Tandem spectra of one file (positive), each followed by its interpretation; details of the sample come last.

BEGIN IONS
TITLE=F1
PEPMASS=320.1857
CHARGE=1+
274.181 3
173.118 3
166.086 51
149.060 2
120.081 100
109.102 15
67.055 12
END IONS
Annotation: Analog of 3-hydroxynonanoyl phenylalanine (CCCCCCC(O)CC(=O)NC(Cc1ccccc1)C(=O)O); mass difference -2.0157, -H2. Ion C18H26NO4+, neutral C18H25NO4. Reads as two fewer hydrogens (one more ring or double bond). Treat the relationship as a lead only. RT 4.8 min.
Peaks:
- 67.055: C5H7+
- 109.102: C8H13+
- 120.081: C8H10N+
- 149.060: C9H9O2+ (loss of C9H17NO2)
- 166.086: C9H12NO2+ (loss of C9H14O2)
- 274.181: C17H24NO2+ (loss of CH2O2)

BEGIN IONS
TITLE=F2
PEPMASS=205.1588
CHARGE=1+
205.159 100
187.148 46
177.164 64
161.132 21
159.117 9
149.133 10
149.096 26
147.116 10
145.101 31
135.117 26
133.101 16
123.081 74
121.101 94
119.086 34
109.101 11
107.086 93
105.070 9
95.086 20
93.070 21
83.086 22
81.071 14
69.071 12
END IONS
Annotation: The ion is C14H21O+. Estimated probability 1.00. RT 4.8 min.
Peaks:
- 69.071: C5H9+ (loss of C9H12O)
- 81.071: C6H9+ (loss of C8H12O)
- 83.086: C6H11+ (loss of C8H10O)
- 93.070: C7H9+ (loss of C7H12O)
- 95.086: C7H11+ (loss of C7H10O)
- 105.070: C8H9+ (loss of C6H12O)
- 107.086: C8H11+ (loss of C6H10O)
- 109.101: C8H13+ (loss of C6H8O)
- 119.086: C9H11+ (loss of C5H10O)
- 121.101: C9H13+ (loss of C5H8O)
- 123.081: C8H11O+ (loss of C6H10)
- 133.101: C10H13+ (loss of C4H8O)
- 135.117: C10H15+ (loss of C4H6O)
- 145.101: C11H13+ (loss of C3H8O)
- 147.116: C11H15+ (loss of C3H6O)
- 149.096: C10H13O+ (loss of C4H8)
- 149.133: C11H17+ (loss of C3H4O)
- 159.117: C12H15+ (loss of C2H6O)
- 161.132: C12H17+ (loss of C2H4O)
- 177.164: C13H21+ (loss of CO)
- 187.148: C14H19+ (loss of H2O)
- 205.159: C14H21O+ (precursor)

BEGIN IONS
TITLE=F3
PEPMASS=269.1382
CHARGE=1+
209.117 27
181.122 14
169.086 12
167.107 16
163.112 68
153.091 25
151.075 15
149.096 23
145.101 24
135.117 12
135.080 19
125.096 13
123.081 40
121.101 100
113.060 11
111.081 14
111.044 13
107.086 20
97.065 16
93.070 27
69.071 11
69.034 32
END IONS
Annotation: The ion is C14H21O5+. Estimated probability 0.98. RT 4.9 min.
Peaks:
- 69.034: C4H5O+
- 69.071: C5H9+
- 93.070: C7H9+ (loss of C7H12O5)
- 97.065: C6H9O+ (loss of C8H12O4)
- 107.086: C8H11+ (loss of C6H10O5)
- 111.044: C6H7O2+ (loss of C8H14O3)
- 111.081: C7H11O+ (loss of C7H10O4)
- 113.060: C6H9O2+ (loss of C8H12O3)
- 121.101: C9H13+ (loss of C5H8O5)
- 123.081: C8H11O+ (loss of C6H10O4)
- 125.096: C8H13O+ (loss of C6H8O4)
- 135.080: C9H11O+ (loss of C5H10O4)
- 135.117: C10H15+ (loss of C4H6O5)
- 145.101: C11H13+ (loss of C3H8O5)
- 149.096: C10H13O+ (loss of C4H8O4)
- 151.075: C9H11O2+ (loss of C5H10O3)
- 153.091: C9H13O2+ (loss of C5H8O3)
- 163.112: C11H15O+ (loss of C3H6O4)
- 167.107: C10H15O2+ (loss of C4H6O3)
- 169.086: C9H13O3+ (loss of C5H8O2)
- 181.122: C11H17O2+ (loss of C3H4O3)
- 209.117: C12H17O3+ (loss of C2H4O2)

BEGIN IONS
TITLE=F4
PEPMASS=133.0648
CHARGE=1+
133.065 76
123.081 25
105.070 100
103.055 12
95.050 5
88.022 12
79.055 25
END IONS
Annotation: The ion is C9H9O+. Likely class: Benzene and substituted derivatives. Estimated probability 1.00. RT 4.9 min.
Peaks:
- 79.055: C6H7+ (loss of C3H2O)
- 95.050: C6H7O+ (loss of C3H2)
- 103.055: C8H7+ (loss of CH2O)
- 105.070: C8H9+ (loss of CO)
- 133.065: C9H9O+ (precursor)

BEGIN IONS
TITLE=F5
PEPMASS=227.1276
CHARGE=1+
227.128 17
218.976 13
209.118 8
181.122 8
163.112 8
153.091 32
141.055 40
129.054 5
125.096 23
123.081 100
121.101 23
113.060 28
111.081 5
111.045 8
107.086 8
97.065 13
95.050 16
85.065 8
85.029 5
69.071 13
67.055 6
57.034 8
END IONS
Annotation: Ion C12H19O4+, likely [M+H]+ of C12H18O4; structure open. Estimated probability 0.85. RT 4.9 min.
Peaks:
- 57.034: C3H5O+ (loss of C9H14O3)
- 67.055: C5H7+ (loss of C7H12O4)
- 69.071: C5H9+ (loss of C7H10O4)
- 85.029: C4H5O2+ (loss of C8H14O2)
- 85.065: C5H9O+ (loss of C7H10O3)
- 95.050: C6H7O+ (loss of C6H12O3)
- 97.065: C6H9O+ (loss of C6H10O3)
- 107.086: C8H11+ (loss of C4H8O4)
- 111.045: C6H7O2+ (loss of C6H12O2)
- 111.081: C7H11O+ (loss of C5H8O3)
- 113.060: C6H9O2+ (loss of C6H10O2)
- 121.101: C9H13+ (loss of C3H6O4)
- 123.081: C8H11O+ (loss of C4H8O3)
- 125.096: C8H13O+ (loss of C4H6O3)
- 129.054: C6H9O3+ (loss of C6H10O)
- 141.055: C7H9O3+ (loss of C5H10O)
- 153.091: C9H13O2+ (loss of C3H6O2)
- 163.112: C11H15O+ (loss of CH2O2 + H2O)
- 181.122: C11H17O2+ (loss of CH2O2)
- 209.118: C12H17O3+ (loss of H2O)
- 227.128: C12H19O4+ (precursor)

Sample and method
Listed for the study as a whole: Botrytis cinerea, Bacillus subtilis
Mass spectrometer: Q Exactive HF
Study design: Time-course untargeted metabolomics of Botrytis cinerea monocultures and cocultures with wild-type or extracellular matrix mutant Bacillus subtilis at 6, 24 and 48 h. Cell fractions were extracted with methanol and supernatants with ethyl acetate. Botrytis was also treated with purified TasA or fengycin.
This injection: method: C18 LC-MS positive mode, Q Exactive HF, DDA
Dataset: Botrytis-Bacillus - Interaction
